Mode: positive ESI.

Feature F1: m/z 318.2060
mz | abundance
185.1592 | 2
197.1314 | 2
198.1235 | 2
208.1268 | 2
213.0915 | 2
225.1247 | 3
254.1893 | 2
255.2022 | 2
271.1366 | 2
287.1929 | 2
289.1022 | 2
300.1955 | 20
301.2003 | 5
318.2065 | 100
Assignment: Composition C19H28NO3+; not identified further. (p = 0.96). Observed at 3.4 min.
Peak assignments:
318.2065 = C19H28NO3+ (precursor)
300.1955 = C19H26NO2+ loss of H2O
254.1893 = C18H24N+ loss of CH2O2 + H2O
197.1314 = C15H17+ loss of C4H11NO3

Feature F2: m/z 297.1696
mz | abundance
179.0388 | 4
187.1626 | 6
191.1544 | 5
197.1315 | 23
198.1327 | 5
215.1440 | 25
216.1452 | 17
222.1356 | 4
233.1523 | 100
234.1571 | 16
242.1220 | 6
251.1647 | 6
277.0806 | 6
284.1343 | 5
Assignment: Composition C16H25O5+; not identified further. (p = 0.92). Observed at 4.1 min.
Peak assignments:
251.1647 = C15H23O3+ loss of CH2O2
233.1523 = C15H21O2+ loss of CH2O2 + H2O
197.1315 = C15H17+ loss of CH8O5

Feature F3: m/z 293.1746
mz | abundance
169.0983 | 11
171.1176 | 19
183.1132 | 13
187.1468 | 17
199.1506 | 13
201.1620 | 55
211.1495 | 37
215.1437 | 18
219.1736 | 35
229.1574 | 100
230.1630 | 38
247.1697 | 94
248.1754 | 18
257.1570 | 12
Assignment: C17H25O4+; most likely C17H24O4 as [M+H]+. No structure assigned. (p = 0.93). Observed at 4.3 min.
Peak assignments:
247.1697 = C16H23O2+ loss of CH2O2
229.1574 = C16H21O+ loss of CH2O2 + H2O
219.1736 = C15H23O+ loss of C2H2O3
215.1437 = C15H19O+ loss of C2H6O3
171.1176 = C13H15+ loss of C4H10O4

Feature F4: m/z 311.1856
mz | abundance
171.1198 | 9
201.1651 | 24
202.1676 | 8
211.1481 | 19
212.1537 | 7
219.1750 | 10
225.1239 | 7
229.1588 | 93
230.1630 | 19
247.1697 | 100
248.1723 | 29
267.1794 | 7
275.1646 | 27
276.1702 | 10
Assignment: Composition C17H27O5+; not identified further. Another ion of the same compound would help confirm this. (p = 0.93). Observed at 4.3 min.
Peak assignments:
275.1646 = C17H23O3+ loss of 2 H2O
247.1697 = C16H23O2+ loss of CH2O2 + H2O
229.1588 = C16H21O+ loss of CH6O4
219.1750 = C15H23O+ loss of C2H4O4
211.1481 = C16H19+ loss of CH8O5

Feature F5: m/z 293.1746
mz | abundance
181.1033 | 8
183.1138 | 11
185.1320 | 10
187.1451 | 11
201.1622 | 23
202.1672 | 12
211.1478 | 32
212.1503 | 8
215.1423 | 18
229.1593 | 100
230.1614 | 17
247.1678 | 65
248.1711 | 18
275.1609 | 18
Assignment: C17H25O4+; most likely C17H24O4 as [M+H]+. No structure assigned. (p = 0.95). Observed at 4.3 min.
Peak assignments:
247.1678 = C16H23O2+ loss of CH2O2
229.1593 = C16H21O+ loss of CH2O2 + H2O
215.1423 = C15H19O+ loss of C2H6O3
211.1478 = C16H19+ loss of CH6O4
185.1320 = C14H17+ loss of C3H8O4

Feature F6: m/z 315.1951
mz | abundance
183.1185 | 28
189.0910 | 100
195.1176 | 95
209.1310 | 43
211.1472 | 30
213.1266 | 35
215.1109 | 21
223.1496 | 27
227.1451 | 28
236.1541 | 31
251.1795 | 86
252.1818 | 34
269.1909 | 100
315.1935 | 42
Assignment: Composition C20H27O3+; not identified further. (p = 1.00). Observed at 4.7 min.
Peak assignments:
315.1935 = C20H27O3+ (precursor)
269.1909 = C19H25O+ loss of CH2O2
251.1795 = C19H23+ loss of CH2O2 + H2O
213.1266 = C15H17O+ loss of C5H10O2
211.1472 = C16H19+ loss of C4H8O3
195.1176 = C15H15+ loss of C5H12O3
189.0910 = C12H13O2+ loss of C8H14O

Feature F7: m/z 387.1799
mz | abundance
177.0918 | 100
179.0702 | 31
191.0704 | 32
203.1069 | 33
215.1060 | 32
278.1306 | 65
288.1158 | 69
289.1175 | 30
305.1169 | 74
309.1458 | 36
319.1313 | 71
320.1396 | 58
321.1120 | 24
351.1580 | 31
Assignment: C22H27O6+; most likely C22H26O6 as [M+H]+. No structure assigned. (p = 0.94). Observed at 5.2 min.
Possible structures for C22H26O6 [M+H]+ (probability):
Arctigenin methyl ether, COc1ccc(CC2COC(=O)C2Cc2ccc(OC)c(OC)c2)cc1OC (10%)
something else (90%)
Peak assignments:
351.1580 = C22H23O4+ loss of 2 H2O
321.1120 = C20H17O4+ loss of C2H10O2
320.1396 = C21H20O3+•
319.1313 = C21H19O3+ loss of CH8O3
305.1169 = C20H17O3+ loss of C2H10O3
278.1306 = C19H18O2+•
215.1060 = C14H15O2+ loss of C8H12O4
203.1069 = C13H15O2+ loss of C9H12O4
191.0704 = C11H11O3+ loss of C11H16O3
179.0702 = C10H11O3+
177.0918 = C11H13O2+

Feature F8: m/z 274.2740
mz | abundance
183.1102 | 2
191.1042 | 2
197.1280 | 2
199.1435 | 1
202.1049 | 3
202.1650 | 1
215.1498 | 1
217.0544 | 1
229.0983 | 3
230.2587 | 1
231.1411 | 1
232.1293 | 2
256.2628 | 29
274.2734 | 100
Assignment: Composition C16H36NO2+; not identified further. (p = 0.92). Observed at 5.3 min.
Peak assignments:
274.2734 = C16H36NO2+ (precursor)
256.2628 = C16H34NO+ loss of H2O

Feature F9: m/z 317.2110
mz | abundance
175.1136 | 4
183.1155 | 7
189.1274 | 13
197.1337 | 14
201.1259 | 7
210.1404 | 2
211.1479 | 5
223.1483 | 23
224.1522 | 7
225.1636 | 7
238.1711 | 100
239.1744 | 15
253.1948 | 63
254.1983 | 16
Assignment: C20H29O3+; most likely C20H28O3 as [M+H]+. No structure assigned. Likely class: Prenol lipids. (p = 1.00). Observed at 5.5 min.
Possible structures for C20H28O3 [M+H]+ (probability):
CC(C)(O)c1ccc2c(c1)CCC1C(C)(C(=O)O)CCCC21C (24%)
Majusanic acid E, CC(CO)c1ccc2c(c1)CCC1C(C)(C(=O)O)CCCC21C (4%)
CC(C)c1ccc2c(c1)C(O)CC1C(C)(C(=O)O)CCCC21C (4%)
something else (68%)
Peak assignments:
253.1948 = C19H25+ loss of CH2O2 + H2O
238.1711 = C18H22+•
225.1636 = C17H21+ loss of C3H8O3
223.1483 = C17H19+ loss of C3H10O3
211.1479 = C16H19+ loss of C4H10O3
189.1274 = C13H17O+ loss of C7H12O2

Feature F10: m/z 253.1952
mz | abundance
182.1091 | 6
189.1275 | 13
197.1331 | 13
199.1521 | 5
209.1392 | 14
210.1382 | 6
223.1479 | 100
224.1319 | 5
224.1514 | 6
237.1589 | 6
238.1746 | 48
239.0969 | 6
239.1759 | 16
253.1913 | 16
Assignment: Composition C19H25+; not identified further. Possibly formed in the source. (p = 0.96). Observed at 5.5 min.
Peak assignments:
223.1479 = C17H19+ loss of C2H6
197.1331 = C15H17+ loss of C4H8

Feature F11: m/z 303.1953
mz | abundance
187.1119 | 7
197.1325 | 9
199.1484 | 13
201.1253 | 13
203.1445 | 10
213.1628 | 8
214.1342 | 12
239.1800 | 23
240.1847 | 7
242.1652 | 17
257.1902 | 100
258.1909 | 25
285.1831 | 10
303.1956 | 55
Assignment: C19H27O3+; most likely C19H26O3 as [M+H]+. No structure assigned. (p = 0.95). Observed at 5.8 min.
Peak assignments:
303.1956 = C19H27O3+ (precursor)
257.1902 = C18H25O+ loss of CH2O2
242.1652 = C17H22O+•
239.1800 = C18H23+ loss of CH2O2 + H2O
214.1342 = C15H18O+•
213.1628 = C16H21+ loss of C3H6O3
199.1484 = C15H19+ loss of C4H8O3
197.1325 = C15H17+ loss of C4H10O3
187.1119 = C13H15O+ loss of C6H12O2

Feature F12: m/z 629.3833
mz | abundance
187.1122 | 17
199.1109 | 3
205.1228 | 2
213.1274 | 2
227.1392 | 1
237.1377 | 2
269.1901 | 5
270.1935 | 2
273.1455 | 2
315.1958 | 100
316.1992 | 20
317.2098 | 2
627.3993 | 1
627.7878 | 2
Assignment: Composition C40H53O6+; not identified further. (p = 0.96). Observed at 6.3 min.
Peak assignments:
315.1958 = C20H27O3+
269.1901 = C19H25O+
187.1122 = C13H15O+

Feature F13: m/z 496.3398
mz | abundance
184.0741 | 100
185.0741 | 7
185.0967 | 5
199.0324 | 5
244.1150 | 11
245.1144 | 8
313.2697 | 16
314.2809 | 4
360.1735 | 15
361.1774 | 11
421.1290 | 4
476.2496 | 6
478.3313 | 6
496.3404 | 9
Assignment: Composition C24H51NO7P+; not identified further. Likely class: Glycerophospholipids. (p = 0.99). Observed at 6.5 min.
Peak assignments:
496.3404 = C24H51NO7P+ (precursor)
245.1144 = C8H22O6P+
185.0967 = C13H13O+
184.0741 = C5H15NO4P+

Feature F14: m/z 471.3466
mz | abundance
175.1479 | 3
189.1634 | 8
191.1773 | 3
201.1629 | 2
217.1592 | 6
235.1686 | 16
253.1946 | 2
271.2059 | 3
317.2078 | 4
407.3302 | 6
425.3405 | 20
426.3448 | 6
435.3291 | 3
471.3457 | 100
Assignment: Composition C30H47O4+; not identified further. (p = 1.00). Observed at 6.7 min.
Peak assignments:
471.3457 = C30H47O4+ (precursor)
425.3405 = C29H45O2+ loss of CH2O2
407.3302 = C29H43O+ loss of CH2O2 + H2O
271.2059 = C19H27O+
253.1946 = C19H25+
235.1686 = C15H23O2+
217.1592 = C15H21O+
201.1629 = C15H21+
189.1634 = C14H21+
175.1479 = C13H19+

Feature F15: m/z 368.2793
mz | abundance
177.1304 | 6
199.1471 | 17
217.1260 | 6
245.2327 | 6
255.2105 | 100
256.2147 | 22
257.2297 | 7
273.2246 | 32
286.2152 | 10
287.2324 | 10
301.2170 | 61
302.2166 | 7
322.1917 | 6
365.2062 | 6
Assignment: C21H38NO4+; most likely C21H34O4 as [M+NH4]+. No structure assigned. (p = 0.95). Observed at 6.7 min.
Peak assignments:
301.2170 = C20H29O2+ loss of CH9NO2
286.2152 = C19H28NO+ loss of C2H10O3
255.2105 = C19H27+ loss of C2H11NO4
199.1471 = C15H19+ loss of C6H19NO4

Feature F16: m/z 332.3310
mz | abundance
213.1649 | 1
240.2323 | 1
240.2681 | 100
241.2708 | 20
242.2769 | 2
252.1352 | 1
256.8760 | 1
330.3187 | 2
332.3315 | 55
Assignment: Benzyl-dimethyl-tetradecylammonium, CCCCCCCCCCCCCC[N+](C)(C)Cc1ccccc1 or a close isomer (C23H42N, [M]+). Likely class: Benzene and substituted derivatives. (p = 0.93). Observed at 7.2 min.
Possible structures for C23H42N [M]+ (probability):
Benzyl-dimethyl-tetradecylammonium, CCCCCCCCCCCCCC[N+](C)(C)Cc1ccccc1 (93%)
something else (7%)
Peak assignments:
332.3315 = C23H42N+ (precursor)
240.2681 = C16H34N+ loss of C7H8

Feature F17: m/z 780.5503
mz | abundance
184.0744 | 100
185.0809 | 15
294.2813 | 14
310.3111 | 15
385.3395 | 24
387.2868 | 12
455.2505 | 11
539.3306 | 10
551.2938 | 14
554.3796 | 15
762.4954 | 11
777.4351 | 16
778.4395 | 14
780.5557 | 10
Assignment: Lipid: PC 36:5 (C44H78NO8P, [M+H]+). Only the total of carbons and double bonds is known. Observed at 7.4 min.
Peak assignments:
780.5557 = C44H79NO8P+ (precursor)
554.3796 = C27H57NO8P+
310.3111 = C20H40NO+
185.0809 = C9H13O4+

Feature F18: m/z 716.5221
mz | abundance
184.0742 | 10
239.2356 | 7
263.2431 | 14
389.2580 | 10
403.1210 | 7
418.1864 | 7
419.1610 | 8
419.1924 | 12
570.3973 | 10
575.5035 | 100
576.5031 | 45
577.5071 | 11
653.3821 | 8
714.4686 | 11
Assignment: Composition C39H75NO8P+; not identified further. Likely class: Glycerophospholipids. (p = 0.99). Observed at 7.5 min.
Peak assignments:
575.5035 = C37H67O4+ loss of C2H8NO4P
239.2356 = C16H31O+

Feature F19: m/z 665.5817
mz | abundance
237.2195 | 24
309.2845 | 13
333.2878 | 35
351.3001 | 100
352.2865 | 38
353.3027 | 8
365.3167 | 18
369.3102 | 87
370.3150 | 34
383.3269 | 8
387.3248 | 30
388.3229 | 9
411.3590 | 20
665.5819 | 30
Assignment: C40H77N2O5+; most likely C40H76N2O5 as [M+H]+. No structure assigned. Likely class: Carboxylic acids and derivatives. (p = 0.94). Observed at 7.8 min.
Possible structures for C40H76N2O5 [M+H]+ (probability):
CCCCCCCCCCCCCC(CC(=O)NC(CCCN)C(=O)O)OC(=O)CCCCCCCCCC1CC1CCCCCC (21%)
CCCCCCCCCC=CCCCCCCCC(=O)OC(CCCCCCCC)CCCCCCC(=O)NC(CCCN)C(=O)O (18%)
something else (61%)
Peak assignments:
665.5819 = C40H77N2O5+ (precursor)
411.3590 = C24H47N2O3+
383.3269 = C22H43N2O3+
369.3102 = C21H41N2O3+
365.3167 = C22H41N2O2+
352.2865 = C24H36N2+•
351.3001 = C21H39N2O2+

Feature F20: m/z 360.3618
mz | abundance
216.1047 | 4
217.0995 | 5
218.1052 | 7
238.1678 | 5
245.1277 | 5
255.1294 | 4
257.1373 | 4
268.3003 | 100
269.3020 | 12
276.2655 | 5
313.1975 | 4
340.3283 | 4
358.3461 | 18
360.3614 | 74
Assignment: Composition C25H46N+; not identified further. (p = 1.00). Observed at 7.9 min.
Peak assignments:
360.3614 = C25H46N+ (precursor)
268.3003 = C18H38N+ loss of C7H8

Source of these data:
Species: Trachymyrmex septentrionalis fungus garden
MS platform: maXis
Study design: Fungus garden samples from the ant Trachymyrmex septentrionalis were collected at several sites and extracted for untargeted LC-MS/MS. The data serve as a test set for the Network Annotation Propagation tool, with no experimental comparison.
Method: C18 reversed phase, ESI, maXis Q-TOF
Extract: dichloromethane/methanol
Material: fungus garden
Dataset: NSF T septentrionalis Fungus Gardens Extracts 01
